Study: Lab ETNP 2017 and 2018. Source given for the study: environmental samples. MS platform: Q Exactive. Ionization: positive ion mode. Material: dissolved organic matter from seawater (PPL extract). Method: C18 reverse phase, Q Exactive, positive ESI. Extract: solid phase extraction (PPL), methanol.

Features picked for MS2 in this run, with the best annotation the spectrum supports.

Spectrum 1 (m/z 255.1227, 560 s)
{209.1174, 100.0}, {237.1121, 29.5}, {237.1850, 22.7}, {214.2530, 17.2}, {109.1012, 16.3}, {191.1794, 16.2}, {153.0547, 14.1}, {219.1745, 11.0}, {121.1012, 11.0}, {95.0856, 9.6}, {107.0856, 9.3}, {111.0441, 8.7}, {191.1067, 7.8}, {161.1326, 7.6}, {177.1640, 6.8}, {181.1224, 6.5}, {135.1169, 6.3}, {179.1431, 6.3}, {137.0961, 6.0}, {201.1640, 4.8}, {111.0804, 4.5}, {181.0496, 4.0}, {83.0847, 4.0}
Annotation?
Ion C13H19O5+, likely [M+H]+ of C13H18O5; structure open.
Fragment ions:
237.1121 C13H17O4+ loss of H2O
209.1174 C12H17O3+ loss of CH2O2
191.1067 C12H15O2+ loss of CH2O2 + H2O
181.1224 C11H17O2+ loss of C2H2O3
181.0496 C9H9O4+ loss of C4H10O
153.0547 C8H9O3+
137.0961 C9H13O+
135.1169 C10H15+
121.1012 C9H13+
111.0804 C7H11O+
111.0441 C6H7O2+
109.1012 C8H13+
107.0856 C8H11+
95.0856 C7H11+
83.0847 C6H11+

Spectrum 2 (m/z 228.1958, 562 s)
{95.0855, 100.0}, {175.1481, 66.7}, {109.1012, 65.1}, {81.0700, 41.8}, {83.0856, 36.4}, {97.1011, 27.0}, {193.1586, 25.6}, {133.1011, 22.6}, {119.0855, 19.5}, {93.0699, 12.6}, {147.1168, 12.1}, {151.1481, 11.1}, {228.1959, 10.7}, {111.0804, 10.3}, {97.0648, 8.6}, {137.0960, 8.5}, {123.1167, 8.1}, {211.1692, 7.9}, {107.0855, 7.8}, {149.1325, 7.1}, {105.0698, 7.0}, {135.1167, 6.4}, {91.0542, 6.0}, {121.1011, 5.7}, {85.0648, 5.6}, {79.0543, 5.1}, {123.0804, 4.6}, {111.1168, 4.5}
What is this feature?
The ion is C13H26NO2+. Likely class: Fatty Acyls.
Fragment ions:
228.1959 C13H26NO2+ precursor
211.1692 C13H23O2+ loss of NH3
193.1586 C13H21O+ loss of H2O + NH3
175.1481 C13H19+ loss of 2 H2O + NH3
151.1481 C11H19+ loss of C2H7NO2
149.1325 C11H17+ loss of C2H9NO2
147.1168 C11H15+ loss of C2H11NO2
135.1167 C10H15+ loss of C3H11NO2
133.1011 C10H13+ loss of C3H13NO2
123.1167 C9H15+
123.0804 C8H11O+
121.1011 C9H13+
119.0855 C9H11+
111.1168 C8H15+
111.0804 C7H11O+
109.1012 C8H13+
107.0855 C8H11+
105.0698 C8H9+
97.1011 C7H13+
97.0648 C6H9O+
95.0855 C7H11+
93.0699 C7H9+
91.0542 C7H7+
85.0648 C5H9O+
83.0856 C6H11+
81.0700 C6H9+
79.0543 C6H7+

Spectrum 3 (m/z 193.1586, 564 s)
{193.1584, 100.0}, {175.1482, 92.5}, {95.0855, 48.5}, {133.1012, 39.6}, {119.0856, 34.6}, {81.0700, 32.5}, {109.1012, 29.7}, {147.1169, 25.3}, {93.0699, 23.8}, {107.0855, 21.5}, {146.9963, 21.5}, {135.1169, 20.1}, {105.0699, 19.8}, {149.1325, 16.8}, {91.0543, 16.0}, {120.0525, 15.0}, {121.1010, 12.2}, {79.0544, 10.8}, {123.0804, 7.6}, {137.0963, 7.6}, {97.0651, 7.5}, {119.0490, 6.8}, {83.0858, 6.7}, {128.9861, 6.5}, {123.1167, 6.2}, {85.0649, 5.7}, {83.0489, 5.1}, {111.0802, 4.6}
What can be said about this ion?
The ion is C13H21O+. May be an in-source fragment.
Fragment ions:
193.1584 C13H21O+ precursor
175.1482 C13H19+ loss of H2O
149.1325 C11H17+ loss of C2H4O
147.1169 C11H15+ loss of C2H6O
137.0963 C9H13O+ loss of C4H8
135.1169 C10H15+ loss of C3H6O
133.1012 C10H13+ loss of C3H8O
123.1167 C9H15+ loss of C4H6O
123.0804 C8H11O+ loss of C5H10
121.1010 C9H13+ loss of C4H8O
119.0856 C9H11+ loss of C4H10O
111.0802 C7H11O+ loss of C6H10
109.1012 C8H13+ loss of C5H8O
107.0855 C8H11+ loss of C5H10O
105.0699 C8H9+ loss of C5H12O
97.0651 C6H9O+ loss of C7H12
95.0855 C7H11+ loss of C6H10O
93.0699 C7H9+
91.0543 C7H7+
85.0649 C5H9O+
83.0858 C6H11+
83.0489 C5H7O+
81.0700 C6H9+
79.0544 C6H7+

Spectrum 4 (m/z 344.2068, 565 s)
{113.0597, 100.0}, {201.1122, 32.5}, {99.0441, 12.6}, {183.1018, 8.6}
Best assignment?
Ion formula probably C17H30NO6+.
Fragment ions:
201.1122 C10H17O4+
183.1018 C10H15O3+
113.0597 C6H9O2+
99.0441 C5H7O2+

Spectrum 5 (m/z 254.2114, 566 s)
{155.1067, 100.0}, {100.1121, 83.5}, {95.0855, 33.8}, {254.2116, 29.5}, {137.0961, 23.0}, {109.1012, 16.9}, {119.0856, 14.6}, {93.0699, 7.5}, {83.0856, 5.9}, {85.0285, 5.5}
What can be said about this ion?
The ion is C15H28NO2+.
Fragment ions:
254.2116 C15H28NO2+ precursor
155.1067 C9H15O2+ loss of C6H13N
137.0961 C9H13O+
119.0856 C9H11+
109.1012 C8H13+
100.1121 C6H14N+
95.0855 C7H11+
93.0699 C7H9+
85.0285 C4H5O2+
83.0856 C6H11+

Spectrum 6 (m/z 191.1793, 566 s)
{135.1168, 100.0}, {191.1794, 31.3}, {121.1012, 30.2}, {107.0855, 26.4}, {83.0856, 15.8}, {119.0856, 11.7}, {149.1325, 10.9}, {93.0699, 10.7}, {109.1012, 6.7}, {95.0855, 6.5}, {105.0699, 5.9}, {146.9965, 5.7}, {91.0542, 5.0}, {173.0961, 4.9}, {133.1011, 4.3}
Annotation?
The ion is C14H23+.
Fragment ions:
191.1794 C14H23+ precursor
149.1325 C11H17+ loss of C3H6
135.1168 C10H15+ loss of C4H8
133.1011 C10H13+ loss of C4H10
121.1012 C9H13+ loss of C5H10
119.0856 C9H11+ loss of C5H12
109.1012 C8H13+ loss of C6H10
107.0855 C8H11+ loss of C6H12
105.0699 C8H9+ loss of C6H14
95.0855 C7H11+ loss of C7H12
93.0699 C7H9+ loss of C7H14
91.0542 C7H7+
83.0856 C6H11+

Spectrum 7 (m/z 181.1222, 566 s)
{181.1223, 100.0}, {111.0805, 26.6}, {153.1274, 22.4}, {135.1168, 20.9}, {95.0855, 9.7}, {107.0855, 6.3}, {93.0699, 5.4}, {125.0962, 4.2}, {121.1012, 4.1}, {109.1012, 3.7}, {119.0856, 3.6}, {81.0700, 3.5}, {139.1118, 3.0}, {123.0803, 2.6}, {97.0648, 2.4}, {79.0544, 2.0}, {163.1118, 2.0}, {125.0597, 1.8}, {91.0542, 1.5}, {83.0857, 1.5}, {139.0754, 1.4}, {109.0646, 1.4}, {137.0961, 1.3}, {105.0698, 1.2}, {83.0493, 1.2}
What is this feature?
Ion C11H17O2+, likely [M+H]+ of C11H16O2; structure open.
Fragment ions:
181.1223 C11H17O2+ precursor
163.1118 C11H15O+ loss of H2O
153.1274 C10H17O+ loss of CO
139.1118 C9H15O+ loss of C2H2O
139.0754 C8H11O2+ loss of C3H6
137.0961 C9H13O+ loss of C2H4O
135.1168 C10H15+ loss of CH2O2
125.0962 C8H13O+ loss of C3H4O
125.0597 C7H9O2+ loss of C4H8
123.0803 C8H11O+ loss of C3H6O
121.1012 C9H13+ loss of C2H4O2
119.0856 C9H11+ loss of C2H6O2
111.0805 C7H11O+ loss of C4H6O
109.1012 C8H13+ loss of C3H4O2
109.0646 C7H9O+ loss of C4H8O
107.0855 C8H11+ loss of C3H6O2
105.0698 C8H9+ loss of C3H8O2
97.0648 C6H9O+ loss of C5H8O
95.0855 C7H11+ loss of C4H6O2
93.0699 C7H9+ loss of C4H8O2
91.0542 C7H7+ loss of C4H10O2
83.0857 C6H11+ loss of C5H6O2
83.0493 C5H7O+ loss of C6H10O
81.0700 C6H9+
79.0544 C6H7+

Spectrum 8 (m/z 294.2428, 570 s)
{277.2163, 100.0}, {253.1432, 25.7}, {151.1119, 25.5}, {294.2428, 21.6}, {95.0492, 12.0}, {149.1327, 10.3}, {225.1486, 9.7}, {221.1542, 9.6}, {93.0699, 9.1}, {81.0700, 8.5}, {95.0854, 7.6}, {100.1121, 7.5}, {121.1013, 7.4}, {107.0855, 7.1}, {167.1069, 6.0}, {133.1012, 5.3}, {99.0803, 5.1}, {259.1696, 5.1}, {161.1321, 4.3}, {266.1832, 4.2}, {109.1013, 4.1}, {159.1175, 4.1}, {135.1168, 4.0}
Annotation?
The ion is C18H32NO2+.
Fragment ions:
294.2428 C18H32NO2+ precursor
277.2163 C18H29O2+ loss of NH3
221.1542 C14H21O2+ loss of C4H11N
167.1069 C10H15O2+
161.1321 C12H17+
159.1175 C12H15+
151.1119 C10H15O+
149.1327 C11H17+
135.1168 C10H15+
133.1012 C10H13+
121.1013 C9H13+
109.1013 C8H13+
107.0855 C8H11+
100.1121 C6H14N+
99.0803 C6H11O+
95.0854 C7H11+
95.0492 C6H7O+
93.0699 C7H9+
81.0700 C6H9+
